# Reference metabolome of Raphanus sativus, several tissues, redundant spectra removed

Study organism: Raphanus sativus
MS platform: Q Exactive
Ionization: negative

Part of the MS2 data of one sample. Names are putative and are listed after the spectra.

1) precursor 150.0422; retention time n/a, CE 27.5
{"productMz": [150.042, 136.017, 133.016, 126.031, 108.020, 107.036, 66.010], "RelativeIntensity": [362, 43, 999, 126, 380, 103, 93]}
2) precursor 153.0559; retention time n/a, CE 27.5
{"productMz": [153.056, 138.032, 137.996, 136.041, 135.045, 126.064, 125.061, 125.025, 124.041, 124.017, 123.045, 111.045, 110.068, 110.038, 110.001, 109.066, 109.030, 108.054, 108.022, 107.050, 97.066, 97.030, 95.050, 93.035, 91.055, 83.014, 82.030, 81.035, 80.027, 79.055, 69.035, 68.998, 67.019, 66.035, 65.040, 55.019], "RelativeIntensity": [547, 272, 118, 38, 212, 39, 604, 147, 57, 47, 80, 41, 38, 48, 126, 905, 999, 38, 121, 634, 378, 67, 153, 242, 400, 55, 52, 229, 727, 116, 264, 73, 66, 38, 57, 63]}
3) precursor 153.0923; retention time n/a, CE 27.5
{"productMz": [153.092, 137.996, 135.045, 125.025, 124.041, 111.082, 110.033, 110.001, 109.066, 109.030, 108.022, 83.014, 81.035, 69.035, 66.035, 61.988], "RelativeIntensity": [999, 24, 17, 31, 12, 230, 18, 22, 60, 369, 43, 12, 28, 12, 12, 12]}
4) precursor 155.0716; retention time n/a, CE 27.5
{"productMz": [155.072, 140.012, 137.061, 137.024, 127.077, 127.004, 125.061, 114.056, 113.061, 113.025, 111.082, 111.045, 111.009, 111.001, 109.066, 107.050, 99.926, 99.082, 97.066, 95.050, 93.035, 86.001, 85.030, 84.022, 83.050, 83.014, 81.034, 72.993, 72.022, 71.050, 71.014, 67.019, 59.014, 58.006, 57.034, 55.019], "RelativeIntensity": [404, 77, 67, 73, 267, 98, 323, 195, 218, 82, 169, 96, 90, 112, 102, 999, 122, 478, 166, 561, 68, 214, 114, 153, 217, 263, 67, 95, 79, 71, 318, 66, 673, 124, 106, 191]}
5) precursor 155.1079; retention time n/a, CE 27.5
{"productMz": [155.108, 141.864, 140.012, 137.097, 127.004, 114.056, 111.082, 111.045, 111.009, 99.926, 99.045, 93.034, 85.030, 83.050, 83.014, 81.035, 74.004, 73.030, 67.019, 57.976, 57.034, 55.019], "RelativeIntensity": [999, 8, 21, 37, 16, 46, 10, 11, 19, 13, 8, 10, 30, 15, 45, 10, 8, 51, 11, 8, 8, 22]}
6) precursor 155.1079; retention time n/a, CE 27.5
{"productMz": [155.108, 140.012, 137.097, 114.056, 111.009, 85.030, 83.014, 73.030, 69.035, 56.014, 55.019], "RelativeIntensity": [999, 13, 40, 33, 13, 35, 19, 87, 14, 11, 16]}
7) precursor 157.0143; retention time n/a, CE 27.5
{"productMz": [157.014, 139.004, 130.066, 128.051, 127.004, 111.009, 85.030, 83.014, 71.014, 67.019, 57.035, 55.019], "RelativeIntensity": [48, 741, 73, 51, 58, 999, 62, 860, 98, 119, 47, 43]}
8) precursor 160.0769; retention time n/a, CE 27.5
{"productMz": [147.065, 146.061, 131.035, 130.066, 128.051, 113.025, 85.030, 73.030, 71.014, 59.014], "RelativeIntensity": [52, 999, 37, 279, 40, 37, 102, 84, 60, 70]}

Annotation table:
1 (150.0422): [M-H]- of guanine (C5H5N5O); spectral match. Nc1nc(=O)c2[nH]cnc2[nH]1.
Peak assignments: m/z 150.042 C5H4N5O- (precursor) | m/z 108.020 C4H2N3O- (CH2N2 lost) | m/z 107.036 C4H3N4- (HNCO lost)
2 (153.0559): Composition C8H9O3-; not identified further.
Peak assignments: m/z 153.056 C8H9O3- (precursor) | m/z 138.032 C7H6O3-• | m/z 135.045 C8H7O2- (H2O lost) | m/z 125.061 C7H9O2- (CO lost) | m/z 125.025 C6H5O3- (C2H4 lost) | m/z 123.045 C7H7O2- (CH2O lost) | m/z 111.045 C6H7O2- (C2H2O lost) | m/z 109.066 C7H9O- (CO2 lost) | m/z 109.030 C6H5O2- (C2H4O lost) | m/z 108.022 C6H4O2-• | m/z 107.050 C7H7O- (CH2O2 lost) | m/z 97.066 C6H9O- (C2O2 lost) | m/z 97.030 C5H5O2- (C3H4O lost) | m/z 95.050 C6H7O- (C2H2O2 lost) | m/z 93.035 C6H5O- (C2H4O2 lost) | m/z 91.055 C7H7- (CH2O3 lost) | m/z 83.014 C4H3O2- (C4H6O lost) | m/z 81.035 C5H5O- (C3H4O2 lost) | m/z 80.027 C5H4O-• | m/z 79.055 C6H7- (C2H2O3 lost) | m/z 69.035 C4H5O- (C4H4O2 lost) | m/z 68.998 C3HO2- (C5H8O lost) | m/z 67.019 C4H3O- (C4H6O2 lost) | m/z 65.040 C5H5- (C3H4O3 lost) | m/z 55.019 C3H3O- (C5H6O2 lost)
3 (153.0923): Ion C9H13O2-, likely [M-H]- of C9H14O2; structure open.
Peak assignments: m/z 153.092 C9H13O2- (precursor) | m/z 111.082 C7H11O- (C2H2O lost) | m/z 109.066 C7H9O- (C2H4O lost) | m/z 109.030 C6H5O2- (C3H8 lost) | m/z 81.035 C5H5O- (C4H8O lost)
4 (155.0716): Composition C8H11O3-; not identified further.
Peak assignments: m/z 155.072 C8H11O3- (precursor) | m/z 137.061 C8H9O2- (H2O lost) | m/z 127.077 C7H11O2- (CO lost) | m/z 125.061 C7H9O2- (CH2O lost) | m/z 113.061 C6H9O2- (C2H2O lost) | m/z 113.025 C5H5O3- (C3H6 lost) | m/z 111.082 C7H11O- (CO2 lost) | m/z 111.045 C6H7O2- (C2H4O lost) | m/z 111.009 C5H3O3- (C3H8 lost) | m/z 109.066 C7H9O- (CH2O2 lost) | m/z 107.050 C7H7O- (CH4O2 lost) | m/z 99.082 C6H11O- (C2O2 lost) | m/z 97.066 C6H9O- (C2H2O2 lost) | m/z 95.050 C6H7O- (C2H4O2 lost) | m/z 93.035 C6H5O- (C2H6O2 lost) | m/z 85.030 C4H5O2- (C4H6O lost) | m/z 83.050 C5H7O- (C3H4O2 lost) | m/z 83.014 C4H3O2- (C4H8O lost) | m/z 81.034 C5H5O- (C3H6O2 lost) | m/z 72.993 C2HO3- (C6H10 lost) | m/z 71.050 C4H7O- (C4H4O2 lost) | m/z 71.014 C3H3O2- (C5H8O lost) | m/z 67.019 C4H3O- (C4H8O2 lost) | m/z 59.014 C2H3O2- (C6H8O lost) | m/z 57.034 C3H5O- (C5H6O2 lost) | m/z 55.019 C3H3O-
5 (155.1079): Composition C9H15O2-; not identified further.
Peak assignments: m/z 155.108 C9H15O2- (precursor) | m/z 137.097 C9H13O- (H2O lost) | m/z 111.082 C7H11O- (C2H4O lost) | m/z 111.045 C6H7O2- (C3H8 lost) | m/z 99.045 C5H7O2- (C4H8 lost) | m/z 93.034 C6H5O- (C3H10O lost) | m/z 85.030 C4H5O2- (C5H10 lost) | m/z 83.050 C5H7O- (C4H8O lost) | m/z 83.014 C4H3O2- (C5H12 lost) | m/z 81.035 C5H5O- (C4H10O lost) | m/z 73.030 C3H5O2- (C6H10 lost) | m/z 67.019 C4H3O- (C5H12O lost) | m/z 57.034 C3H5O- (C6H10O lost) | m/z 55.019 C3H3O-
6 (155.1079): Composition C9H15O2-; not identified further.
Peak assignments: m/z 155.108 C9H15O2- (precursor) | m/z 137.097 C9H13O- (H2O lost) | m/z 85.030 C4H5O2- (C5H10 lost) | m/z 83.014 C4H3O2- (C5H12 lost) | m/z 73.030 C3H5O2- (C6H10 lost) | m/z 69.035 C4H5O- (C5H10O lost) | m/z 55.019 C3H3O-
7 (157.0143): Composition C6H5O5-; not identified further.
Peak assignments: m/z 157.014 C6H5O5- (precursor) | m/z 127.004 C5H3O4- (CH2O lost) | m/z 111.009 C5H3O3- (CH2O2 lost) | m/z 85.030 C4H5O2- (C2O3 lost) | m/z 83.014 C4H3O2- (C2H2O3 lost) | m/z 71.014 C3H3O2- (C3H2O3 lost) | m/z 67.019 C4H3O- (C2H2O4 lost) | m/z 57.035 C3H5O- (C3O4 lost) | m/z 55.019 C3H3O-
8 (160.0769): Ion C10H10NO-, likely [M-H]- of C10H11NO; structure open.
Peak assignments: m/z 146.061 C9H8NO- (CH2 lost) | m/z 130.066 C9H8N- (CH2O lost) | m/z 128.051 C9H6N- (CH4O lost)
